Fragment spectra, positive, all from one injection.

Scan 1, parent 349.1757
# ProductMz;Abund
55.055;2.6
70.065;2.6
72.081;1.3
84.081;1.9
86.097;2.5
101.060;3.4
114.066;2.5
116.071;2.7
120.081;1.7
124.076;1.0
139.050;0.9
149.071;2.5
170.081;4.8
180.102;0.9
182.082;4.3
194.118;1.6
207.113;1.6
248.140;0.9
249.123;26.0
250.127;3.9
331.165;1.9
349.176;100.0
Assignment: Best ion formula, uncertain: C18H25N2O5+. Estimated probability 0.86. Observed at 146 s.
Fragment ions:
- 55.055 C4H7+
- 70.065 C4H8N+
- 72.081 C4H10N+
- 84.081 C5H10N+
- 86.097 C5H12N+
- 101.060 C5H9O2+
- 116.071 C5H10NO2+
- 120.081 C8H10N+
- 149.071 C8H9N2O+
- 170.081 C8H12NO3+
- 182.082 C9H12NO3+
- 194.118 C11H16NO2+
- 207.113 C11H15N2O2+
- 249.123 C13H17N2O3+
- 331.165 C18H23N2O4+ (loss of H2O)
- 349.176 precursor

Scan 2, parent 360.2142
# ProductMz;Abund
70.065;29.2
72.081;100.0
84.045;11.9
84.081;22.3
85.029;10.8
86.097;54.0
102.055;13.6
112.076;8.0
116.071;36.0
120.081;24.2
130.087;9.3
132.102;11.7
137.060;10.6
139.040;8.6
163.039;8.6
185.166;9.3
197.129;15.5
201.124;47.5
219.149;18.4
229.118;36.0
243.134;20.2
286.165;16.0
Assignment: Likely formula C16H29N3O6 ([M+H]+, ion C16H30N3O6+). Estimated probability 0.95. Observed at 142 s.
Fragment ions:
- 70.065 C4H8N+
- 72.081 C4H10N+
- 84.045 C4H6NO+
- 84.081 C5H10N+
- 85.029 C4H5O2+
- 86.097 C5H12N+
- 102.055 C4H8NO2+
- 112.076 C6H10NO+
- 116.071 C5H10NO2+
- 120.081 C8H10N+
- 130.087 C6H12NO2+
- 132.102 C6H14NO2+
- 137.060 C8H9O2+
- 139.040 C7H7O3+
- 163.039 C9H7O3+
- 185.166 C10H21N2O+
- 197.129 C10H17N2O2+
- 201.124 C9H17N2O3+
- 219.149 C13H19N2O+
- 229.118 C10H17N2O4+
- 243.134 C11H19N2O4+
- 286.165 C14H24NO5+ (loss of C2H6N2O)

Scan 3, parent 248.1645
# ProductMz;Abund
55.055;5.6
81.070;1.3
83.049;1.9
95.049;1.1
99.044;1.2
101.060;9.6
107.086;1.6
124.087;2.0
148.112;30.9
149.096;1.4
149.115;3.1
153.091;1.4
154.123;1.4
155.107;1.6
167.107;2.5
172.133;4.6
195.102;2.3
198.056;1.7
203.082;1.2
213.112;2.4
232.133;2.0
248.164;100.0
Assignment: The ion is C15H22NO2+. Estimated probability 0.96. Observed at 143 s.
Fragment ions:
- 55.055 C4H7+
- 81.070 C6H9+
- 83.049 C5H7O+
- 101.060 C5H9O2+
- 107.086 C8H11+
- 148.112 C10H14N+
- 149.096 C10H13O+ (loss of C5H9NO)
- 153.091 C9H13O2+ (loss of C6H9N)
- 154.123 C9H16NO+ (loss of C6H6O)
- 155.107 C9H15O2+ (loss of C6H7N)
- 167.107 C10H15O2+ (loss of C5H7N)
- 172.133 C9H18NO2+ (loss of C6H4)
- 232.133 C14H18NO2+ (loss of CH4)
- 248.164 precursor

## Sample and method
Sample origin: Homo sapiens
Acquired on: Q Exactive
Study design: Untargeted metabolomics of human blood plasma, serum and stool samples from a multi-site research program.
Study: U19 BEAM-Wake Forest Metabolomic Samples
Keywords: Serum, Plasma, Fecal
